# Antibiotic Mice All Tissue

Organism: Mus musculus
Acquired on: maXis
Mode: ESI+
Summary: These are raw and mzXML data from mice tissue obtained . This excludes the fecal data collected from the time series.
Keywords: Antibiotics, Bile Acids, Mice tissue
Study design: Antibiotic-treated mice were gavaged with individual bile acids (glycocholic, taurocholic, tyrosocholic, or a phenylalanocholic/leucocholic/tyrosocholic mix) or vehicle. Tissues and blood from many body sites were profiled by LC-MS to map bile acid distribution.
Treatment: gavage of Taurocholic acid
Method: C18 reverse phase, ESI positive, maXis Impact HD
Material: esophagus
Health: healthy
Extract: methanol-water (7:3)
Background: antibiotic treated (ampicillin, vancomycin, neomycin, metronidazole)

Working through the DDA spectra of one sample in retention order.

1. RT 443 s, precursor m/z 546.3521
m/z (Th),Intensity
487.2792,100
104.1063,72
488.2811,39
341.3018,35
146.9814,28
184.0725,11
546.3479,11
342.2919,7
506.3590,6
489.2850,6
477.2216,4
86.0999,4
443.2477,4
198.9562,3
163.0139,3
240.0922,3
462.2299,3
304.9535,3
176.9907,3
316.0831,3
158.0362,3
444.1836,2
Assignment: C26H54NO7P, seen as [M+Na]+: LPC 18:0.
Fragment ions: 104.1063: C5H14NO+; 146.9814: C2H5NaO4P+; 341.3018: C21H41O3+; 487.2792: C23H45NaO7P+ (loss of C3H9N); 546.3479: C26H54NNaO7P+ precursor

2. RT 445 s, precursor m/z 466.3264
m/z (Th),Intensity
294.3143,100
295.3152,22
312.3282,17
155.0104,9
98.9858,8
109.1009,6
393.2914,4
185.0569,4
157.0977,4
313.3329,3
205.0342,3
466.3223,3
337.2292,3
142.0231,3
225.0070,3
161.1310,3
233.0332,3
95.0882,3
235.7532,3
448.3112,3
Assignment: C23H49NO6P+; most likely C23H48NO6P as [M+H]+. No structure assigned. Likely class: Glycerophospholipids. Estimated probability 0.96.
Structure candidates for C23H48NO6P [M+H]+, most likely first: 9% CCCCCCCCC=CCCCCCCCCNCCOP(=O)(O)OCC(O)CO (in silico); 91% other
Fragment ions: 109.1009: C8H13+; 155.0104: C3H8O5P+; 294.3143: C20H40N+ (loss of C3H9O6P); 466.3223: C23H49NO6P+ precursor

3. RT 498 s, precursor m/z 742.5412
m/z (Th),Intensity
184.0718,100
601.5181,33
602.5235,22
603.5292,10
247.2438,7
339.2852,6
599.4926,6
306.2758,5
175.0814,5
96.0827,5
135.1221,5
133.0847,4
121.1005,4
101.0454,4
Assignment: Ion formula C41H77NO8P+; adduct and structure open. Likely class: Glycerophospholipids. Estimated probability 0.99.
Fragment ions: 121.1005: C9H13+; 601.5181: C39H69O4+ (loss of C2H8NO4P); 602.5235: C35H73NO4P+ (loss of C6H4O4)

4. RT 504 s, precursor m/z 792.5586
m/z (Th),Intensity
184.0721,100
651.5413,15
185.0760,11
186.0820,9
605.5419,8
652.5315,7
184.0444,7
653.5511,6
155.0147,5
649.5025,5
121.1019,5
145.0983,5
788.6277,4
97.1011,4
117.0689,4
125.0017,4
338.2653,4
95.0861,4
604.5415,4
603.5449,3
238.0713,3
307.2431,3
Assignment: Ion formula C45H79NO8P+; adduct and structure open. Likely class: Glycerophospholipids. Estimated probability 0.97.
Fragment ions: 97.1011: C7H13+; 117.0689: C9H9+

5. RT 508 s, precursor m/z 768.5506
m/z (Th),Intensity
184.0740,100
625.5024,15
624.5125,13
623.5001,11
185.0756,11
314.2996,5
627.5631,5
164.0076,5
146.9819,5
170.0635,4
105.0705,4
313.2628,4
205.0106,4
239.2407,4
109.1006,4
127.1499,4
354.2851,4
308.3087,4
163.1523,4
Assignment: Best ion formula, uncertain: C43H79NO8P+.
Fragment ions: 205.0106: C3H10O8P+

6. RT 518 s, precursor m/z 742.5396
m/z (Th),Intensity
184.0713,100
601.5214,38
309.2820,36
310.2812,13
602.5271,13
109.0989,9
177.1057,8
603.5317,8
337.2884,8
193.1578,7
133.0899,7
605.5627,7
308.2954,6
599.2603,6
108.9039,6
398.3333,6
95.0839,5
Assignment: Ion formula C41H77NO8P+; adduct and structure open. Likely class: Glycerophospholipids. Estimated probability 1.00.
Fragment ions: 193.1578: C13H21O+; 337.2884: C25H37+; 603.5317: C39H71O4+ (loss of C2H6NO4P)

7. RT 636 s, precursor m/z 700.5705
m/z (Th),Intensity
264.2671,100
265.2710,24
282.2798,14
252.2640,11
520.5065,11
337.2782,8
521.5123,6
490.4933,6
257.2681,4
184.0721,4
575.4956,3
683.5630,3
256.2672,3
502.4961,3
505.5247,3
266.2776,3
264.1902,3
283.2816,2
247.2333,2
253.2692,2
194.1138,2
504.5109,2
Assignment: Fragments are those of a hexosylceramide. Mass fits HexCer 18:1;O2/16:0, C40H77NO8, as [M+H]+.
Fragment ions: 264.2671: C18H34N+; 520.5065: C34H66NO2+ (loss of C6H12O6)
